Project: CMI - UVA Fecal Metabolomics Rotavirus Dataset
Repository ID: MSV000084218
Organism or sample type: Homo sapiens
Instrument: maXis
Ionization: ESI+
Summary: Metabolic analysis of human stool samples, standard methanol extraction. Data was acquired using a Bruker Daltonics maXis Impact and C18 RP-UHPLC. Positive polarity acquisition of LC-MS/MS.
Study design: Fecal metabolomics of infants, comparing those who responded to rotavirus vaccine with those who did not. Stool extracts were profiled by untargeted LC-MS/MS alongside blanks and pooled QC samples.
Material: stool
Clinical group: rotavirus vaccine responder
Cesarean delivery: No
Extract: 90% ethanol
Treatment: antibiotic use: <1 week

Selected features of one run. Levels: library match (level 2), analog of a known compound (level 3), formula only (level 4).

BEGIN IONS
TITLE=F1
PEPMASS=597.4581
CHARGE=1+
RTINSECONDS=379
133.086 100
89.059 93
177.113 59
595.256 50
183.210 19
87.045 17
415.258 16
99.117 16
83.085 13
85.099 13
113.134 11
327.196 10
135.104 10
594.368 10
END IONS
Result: C31H65O10+; most likely C31H64O10 as [M+H]+. No structure assigned.
Chance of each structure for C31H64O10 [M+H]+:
CCCCCCCCCCCCCOCCOCCOCCOCCOCCOCCOCCOCCOCCO: 0.26
CC(C)CCCCCCCCCCOCCOCCOCCOCCOCCOCCOCCOCCOCCO: 0.04
CCCCCCCCCCC(C)COCCOCCOCCOCCOCCOCCOCCOCCOCCO: 0.03
none of these: 0.67
Annotated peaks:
83.085 C6H11+
87.045 C4H7O2+
89.059 C4H9O2+
99.117 C7H15+
133.086 C6H13O3+
177.113 C8H17O4+

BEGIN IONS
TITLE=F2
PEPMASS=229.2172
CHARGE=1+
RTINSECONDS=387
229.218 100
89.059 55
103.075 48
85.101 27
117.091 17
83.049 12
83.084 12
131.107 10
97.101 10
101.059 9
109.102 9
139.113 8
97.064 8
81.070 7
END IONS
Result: C14H29O2+; most likely C14H28O2 as [M+H]+. No structure assigned.
Chance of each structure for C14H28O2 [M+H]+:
Ethyl dodecanoate, CCCCCCCCCCCC(=O)OCC: 0.08
Myristic acid, CCCCCCCCCCCCCC(=O)O: 0.07
none of these: 0.85
Annotated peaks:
81.070 C6H9+
83.049 C5H7O+
85.101 C6H13+
97.064 C6H9O+
97.101 C7H13+
101.059 C5H9O2+
103.075 C5H11O2+
109.102 C8H13+
117.091 C6H13O2+
131.107 C7H15O2+
229.218 C14H29O2+ precursor

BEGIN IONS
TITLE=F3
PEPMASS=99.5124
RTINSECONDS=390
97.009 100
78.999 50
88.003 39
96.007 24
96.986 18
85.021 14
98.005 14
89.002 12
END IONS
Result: No confident match or formula.

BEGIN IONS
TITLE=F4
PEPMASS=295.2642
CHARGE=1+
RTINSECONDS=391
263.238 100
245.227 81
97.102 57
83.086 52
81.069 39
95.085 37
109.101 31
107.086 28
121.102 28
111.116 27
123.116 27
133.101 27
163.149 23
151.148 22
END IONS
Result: Ion formula C19H35O2+; adduct and structure open.
Annotated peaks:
81.069 C6H9+
83.086 C6H11+
95.085 C7H11+
97.102 C7H13+
107.086 C8H11+
109.101 C8H13+
121.102 C9H13+
133.101 C10H13+
151.148 C11H19+
163.149 C12H19+
245.227 C18H29+
263.238 C18H31O+

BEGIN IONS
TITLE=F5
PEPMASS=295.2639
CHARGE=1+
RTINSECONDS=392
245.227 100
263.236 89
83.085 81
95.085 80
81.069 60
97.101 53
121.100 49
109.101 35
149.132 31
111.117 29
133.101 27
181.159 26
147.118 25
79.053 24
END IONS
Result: Ion formula C19H35O2+; adduct and structure open.
Annotated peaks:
81.069 C6H9+
83.085 C6H11+
95.085 C7H11+
97.101 C7H13+
109.101 C8H13+
111.117 C8H15+
133.101 C10H13+
147.118 C11H15+
181.159 C12H21O+
245.227 C18H29+
263.236 C18H31O+

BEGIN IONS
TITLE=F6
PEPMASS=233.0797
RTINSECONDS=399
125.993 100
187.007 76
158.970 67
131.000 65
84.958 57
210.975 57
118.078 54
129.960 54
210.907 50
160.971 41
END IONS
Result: No confident match or formula.

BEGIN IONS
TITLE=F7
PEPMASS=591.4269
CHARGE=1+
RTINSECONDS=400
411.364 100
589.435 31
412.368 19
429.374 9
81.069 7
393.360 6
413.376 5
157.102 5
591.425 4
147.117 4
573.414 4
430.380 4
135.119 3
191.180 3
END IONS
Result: C35H59O7+; most likely C35H58O7 as [M+H]+. No structure assigned.
Chance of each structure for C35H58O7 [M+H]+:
CCC(CCC(C)C1CCC2C3C(=O)C=C4CC(OC5OC(CO)C(O)C(O)C5O)CCC4(C)C3CCC12C)C(C)C: 0.47
none of these: 0.53
Annotated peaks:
81.069 C6H9+
147.117 C11H15+
157.102 C12H13+
411.364 C29H47O+
429.374 C29H49O2+
591.425 C35H59O7+ precursor

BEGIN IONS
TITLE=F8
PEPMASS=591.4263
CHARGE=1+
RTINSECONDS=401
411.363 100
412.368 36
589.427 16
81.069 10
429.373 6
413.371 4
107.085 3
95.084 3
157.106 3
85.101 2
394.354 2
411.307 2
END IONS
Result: C35H59O7+; most likely C35H58O7 as [M+H]+. No structure assigned.
Chance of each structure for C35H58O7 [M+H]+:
CCC(CCC(C)C1CCC2C3C(=O)C=C4CC(OC5OC(CO)C(O)C(O)C5O)CCC4(C)C3CCC12C)C(C)C: 0.47
none of these: 0.53
Annotated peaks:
411.363 C29H47O+
429.373 C29H49O2+

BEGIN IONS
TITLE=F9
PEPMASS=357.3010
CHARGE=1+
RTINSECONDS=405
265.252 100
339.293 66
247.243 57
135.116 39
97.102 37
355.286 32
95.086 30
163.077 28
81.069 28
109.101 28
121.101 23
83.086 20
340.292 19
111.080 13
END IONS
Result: C21H41O4+; most likely C21H40O4 as [M+H]+. No structure assigned.
Annotated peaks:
81.069 C6H9+
83.086 C6H11+
95.086 C7H11+
97.102 C7H13+
109.101 C8H13+
111.080 C7H11O+
121.101 C9H13+
247.243 C18H31+
265.252 C18H33O+

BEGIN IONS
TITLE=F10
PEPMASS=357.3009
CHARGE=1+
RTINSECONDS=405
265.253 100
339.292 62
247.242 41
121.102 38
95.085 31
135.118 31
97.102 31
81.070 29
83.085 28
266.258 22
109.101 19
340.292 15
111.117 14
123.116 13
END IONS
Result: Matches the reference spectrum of MG 18:1: C21H40O4, ion [M+H]+.
Annotated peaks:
81.070 C6H9+
83.085 C6H11+
95.085 C7H11+
97.102 C7H13+
109.101 C8H13+
111.117 C8H15+
121.102 C9H13+
123.116 C9H15+
135.118 C10H15+
247.242 C18H31+
265.253 C18H33O+

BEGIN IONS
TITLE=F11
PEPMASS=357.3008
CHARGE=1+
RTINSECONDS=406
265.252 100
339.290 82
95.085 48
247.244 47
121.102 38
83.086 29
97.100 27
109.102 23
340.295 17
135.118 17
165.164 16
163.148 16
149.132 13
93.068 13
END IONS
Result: C21H40O4, seen as [M+H]+: MG 18:1.
Annotated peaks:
83.086 C6H11+
95.085 C7H11+
97.100 C7H13+
109.102 C8H13+
121.102 C9H13+
135.118 C10H15+
149.132 C11H17+
163.148 C12H19+
165.164 C12H21+
265.252 C18H33O+
339.290 C21H39O3+

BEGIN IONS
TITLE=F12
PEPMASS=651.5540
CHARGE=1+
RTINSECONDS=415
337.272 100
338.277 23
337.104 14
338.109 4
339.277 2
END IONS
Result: Ion formula C38H76NaO6+; adduct and structure open. Likely class: Fatty Acyls.
Annotated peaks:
337.272 C19H38NaO3+

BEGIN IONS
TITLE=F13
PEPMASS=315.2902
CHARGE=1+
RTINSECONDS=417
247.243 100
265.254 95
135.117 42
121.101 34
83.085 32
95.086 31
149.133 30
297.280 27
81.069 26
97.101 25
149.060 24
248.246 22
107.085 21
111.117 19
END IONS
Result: C19H39O3+; most likely C19H38O3 as [M+H]+. No structure assigned.
Annotated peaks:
81.069 C6H9+
83.085 C6H11+
95.086 C7H11+
97.101 C7H13+
107.085 C8H11+
111.117 C8H15+
121.101 C9H13+
135.117 C10H15+
149.133 C11H17+
247.243 C18H31+
265.254 C18H33O+
297.280 C19H37O2+

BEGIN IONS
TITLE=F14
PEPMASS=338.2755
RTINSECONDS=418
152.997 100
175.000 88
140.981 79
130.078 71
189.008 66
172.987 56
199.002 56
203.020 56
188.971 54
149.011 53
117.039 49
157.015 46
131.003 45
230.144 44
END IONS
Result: Unassigned.

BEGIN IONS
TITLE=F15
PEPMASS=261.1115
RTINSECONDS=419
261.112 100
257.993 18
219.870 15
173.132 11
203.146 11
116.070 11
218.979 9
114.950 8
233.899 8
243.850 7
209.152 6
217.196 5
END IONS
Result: No annotation.

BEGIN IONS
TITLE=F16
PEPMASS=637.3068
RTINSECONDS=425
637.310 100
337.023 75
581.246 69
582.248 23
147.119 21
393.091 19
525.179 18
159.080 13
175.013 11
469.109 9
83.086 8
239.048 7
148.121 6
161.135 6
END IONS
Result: Not annotated.

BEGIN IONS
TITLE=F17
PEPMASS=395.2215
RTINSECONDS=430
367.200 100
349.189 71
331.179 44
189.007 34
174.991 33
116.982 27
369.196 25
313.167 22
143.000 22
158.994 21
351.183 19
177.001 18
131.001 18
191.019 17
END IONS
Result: No annotation.

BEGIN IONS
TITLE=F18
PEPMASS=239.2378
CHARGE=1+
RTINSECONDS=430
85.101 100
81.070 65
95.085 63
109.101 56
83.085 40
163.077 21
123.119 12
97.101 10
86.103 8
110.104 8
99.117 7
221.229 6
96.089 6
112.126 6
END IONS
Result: Ion formula C16H31O+; adduct and structure open. Likely class: Fatty Acyls. May be an in-source fragment.
Annotated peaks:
81.070 C6H9+
83.085 C6H11+
85.101 C6H13+
95.085 C7H11+
97.101 C7H13+
99.117 C7H15+
109.101 C8H13+

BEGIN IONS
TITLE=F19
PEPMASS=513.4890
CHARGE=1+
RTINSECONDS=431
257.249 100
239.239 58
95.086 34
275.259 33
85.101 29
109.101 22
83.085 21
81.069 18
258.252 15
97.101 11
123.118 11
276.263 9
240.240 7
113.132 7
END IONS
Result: Ion formula C32H65O4+; adduct and structure open.
Annotated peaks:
81.069 C6H9+
83.085 C6H11+
85.101 C6H13+
95.086 C7H11+
97.101 C7H13+
109.101 C8H13+
113.132 C8H17+
123.118 C9H15+
257.249 C16H33O2+
275.259 C16H35O3+

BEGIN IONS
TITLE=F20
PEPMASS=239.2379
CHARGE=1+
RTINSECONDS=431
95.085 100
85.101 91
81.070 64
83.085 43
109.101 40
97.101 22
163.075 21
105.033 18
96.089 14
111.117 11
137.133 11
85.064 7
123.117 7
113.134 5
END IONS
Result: Ion formula C16H31O+; adduct and structure open. May be an in-source fragment.
Annotated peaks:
81.070 C6H9+
83.085 C6H11+
85.064 C5H9O+
85.101 C6H13+
95.085 C7H11+
97.101 C7H13+
109.101 C8H13+
111.117 C8H15+
123.117 C9H15+
137.133 C10H17+

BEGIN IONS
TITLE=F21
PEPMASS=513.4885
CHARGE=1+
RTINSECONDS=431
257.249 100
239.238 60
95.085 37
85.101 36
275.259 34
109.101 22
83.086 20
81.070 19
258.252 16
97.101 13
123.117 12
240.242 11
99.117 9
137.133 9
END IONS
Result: Ion formula C32H65O4+; adduct and structure open.
Annotated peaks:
81.070 C6H9+
83.086 C6H11+
85.101 C6H13+
95.085 C7H11+
97.101 C7H13+
99.117 C7H15+
109.101 C8H13+
123.117 C9H15+
137.133 C10H17+
239.238 C16H31O+
257.249 C16H33O2+
275.259 C16H35O3+

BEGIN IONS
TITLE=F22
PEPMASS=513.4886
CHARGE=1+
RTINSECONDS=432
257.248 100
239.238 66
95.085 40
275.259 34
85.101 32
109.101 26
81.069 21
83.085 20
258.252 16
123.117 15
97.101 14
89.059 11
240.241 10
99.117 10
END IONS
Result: Ion formula C32H65O4+; adduct and structure open. Likely class: Fatty Acyls.
Annotated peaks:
81.069 C6H9+
83.085 C6H11+
85.101 C6H13+
95.085 C7H11+
97.101 C7H13+
99.117 C7H15+
109.101 C8H13+
123.117 C9H15+
239.238 C16H31O+
257.248 C16H33O2+
275.259 C16H35O3+

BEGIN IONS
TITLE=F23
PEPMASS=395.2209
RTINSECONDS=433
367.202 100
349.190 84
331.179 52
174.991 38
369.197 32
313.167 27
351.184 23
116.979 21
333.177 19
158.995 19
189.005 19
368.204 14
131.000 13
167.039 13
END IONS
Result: Not annotated.

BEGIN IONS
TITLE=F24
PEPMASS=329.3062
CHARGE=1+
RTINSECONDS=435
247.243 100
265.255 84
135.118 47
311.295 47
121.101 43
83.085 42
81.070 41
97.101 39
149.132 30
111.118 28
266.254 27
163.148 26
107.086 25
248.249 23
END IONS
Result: C20H41O3+; most likely C20H40O3 as [M+H]+. No structure assigned.
Chance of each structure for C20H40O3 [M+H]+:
ethyl 12-hydroxyoctadecanoate, CCCCCCC(O)CCCCCCCCCCC(=O)OCC: 0.09
ethyl 10-hydroxyoctadecanoate, CCCCCCCCC(O)CCCCCCCCC(=O)OCC: 0.07
ethyl 9-hydroxyoctadecanoate, CCCCCCCCCC(O)CCCCCCCC(=O)OCC: 0.06
none of these: 0.78
Annotated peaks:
81.070 C6H9+
83.085 C6H11+
97.101 C7H13+
107.086 C8H11+
111.118 C8H15+
121.101 C9H13+
135.118 C10H15+
149.132 C11H17+
163.148 C12H19+
247.243 C18H31+
311.295 C20H39O2+

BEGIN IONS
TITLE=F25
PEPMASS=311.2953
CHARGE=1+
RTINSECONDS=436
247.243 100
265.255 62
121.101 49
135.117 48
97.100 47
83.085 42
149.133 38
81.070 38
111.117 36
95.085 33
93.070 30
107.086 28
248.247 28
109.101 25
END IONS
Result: C20H39O2+; most likely C20H38O2 as [M+H]+. No structure assigned.
Annotated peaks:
81.070 C6H9+
83.085 C6H11+
93.070 C7H9+
95.085 C7H11+
97.100 C7H13+
107.086 C8H11+
109.101 C8H13+
111.117 C8H15+
121.101 C9H13+
135.117 C10H15+
149.133 C11H17+
247.243 C18H31+

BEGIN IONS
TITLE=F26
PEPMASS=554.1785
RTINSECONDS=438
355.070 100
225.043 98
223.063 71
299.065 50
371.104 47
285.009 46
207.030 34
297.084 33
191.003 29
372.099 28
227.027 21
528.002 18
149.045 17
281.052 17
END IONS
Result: Not annotated.

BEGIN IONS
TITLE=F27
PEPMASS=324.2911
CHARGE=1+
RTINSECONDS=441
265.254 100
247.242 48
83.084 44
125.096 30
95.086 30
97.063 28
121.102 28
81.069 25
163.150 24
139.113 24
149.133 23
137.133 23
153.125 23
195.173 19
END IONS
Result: Ion formula C20H38NO2+; adduct and structure open.
Annotated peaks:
81.069 C6H9+
95.086 C7H11+
125.096 C8H13O+
137.133 C10H17+
149.133 C11H17+
247.242 C18H31+
265.254 C18H33O+

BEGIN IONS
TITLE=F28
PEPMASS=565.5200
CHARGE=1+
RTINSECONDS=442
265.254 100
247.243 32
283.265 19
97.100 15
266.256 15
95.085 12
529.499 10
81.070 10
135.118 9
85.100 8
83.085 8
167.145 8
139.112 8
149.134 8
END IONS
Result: Ion formula C36H69O4+; adduct and structure open.
Annotated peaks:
81.070 C6H9+
83.085 C6H11+
95.085 C7H11+
97.100 C7H13+
135.118 C10H15+
139.112 C9H15O+
247.243 C18H31+
265.254 C18H33O+
529.499 C36H65O2+

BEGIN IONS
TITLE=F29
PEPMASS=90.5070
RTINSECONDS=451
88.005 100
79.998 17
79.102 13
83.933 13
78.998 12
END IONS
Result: No annotation.

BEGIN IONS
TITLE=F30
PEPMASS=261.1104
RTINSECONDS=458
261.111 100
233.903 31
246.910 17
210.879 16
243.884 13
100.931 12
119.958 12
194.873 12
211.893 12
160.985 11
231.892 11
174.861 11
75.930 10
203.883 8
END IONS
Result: Unknown.

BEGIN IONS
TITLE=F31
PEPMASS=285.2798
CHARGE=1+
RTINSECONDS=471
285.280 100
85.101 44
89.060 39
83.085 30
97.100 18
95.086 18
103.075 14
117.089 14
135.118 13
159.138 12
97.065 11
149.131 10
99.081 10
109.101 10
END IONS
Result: Ion formula C18H37O2+; adduct and structure open.
Annotated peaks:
83.085 C6H11+
85.101 C6H13+
95.086 C7H11+
97.065 C6H9O+
99.081 C6H11O+
103.075 C5H11O2+
109.101 C8H13+
135.118 C10H15+
159.138 C9H19O2+
285.280 C18H37O2+ precursor

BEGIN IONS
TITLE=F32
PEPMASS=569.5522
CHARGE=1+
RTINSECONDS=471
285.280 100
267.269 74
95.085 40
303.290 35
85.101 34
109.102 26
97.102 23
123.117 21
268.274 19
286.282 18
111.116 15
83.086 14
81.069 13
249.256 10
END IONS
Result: Ion formula C36H73O4+; adduct and structure open.
Annotated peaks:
83.086 C6H11+
85.101 C6H13+
95.085 C7H11+
109.102 C8H13+
123.117 C9H15+
267.269 C18H35O+
285.280 C18H37O2+
303.290 C18H39O3+

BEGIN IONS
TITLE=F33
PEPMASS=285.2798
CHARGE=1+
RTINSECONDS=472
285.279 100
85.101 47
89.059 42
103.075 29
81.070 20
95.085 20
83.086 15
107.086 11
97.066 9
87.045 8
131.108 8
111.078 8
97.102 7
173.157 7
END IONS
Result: Ion formula C18H37O2+; adduct and structure open. Likely class: Fatty Acyls.
Annotated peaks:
81.070 C6H9+
83.086 C6H11+
85.101 C6H13+
87.045 C4H7O2+
95.085 C7H11+
97.102 C7H13+
103.075 C5H11O2+
107.086 C8H11+
285.279 C18H37O2+ precursor
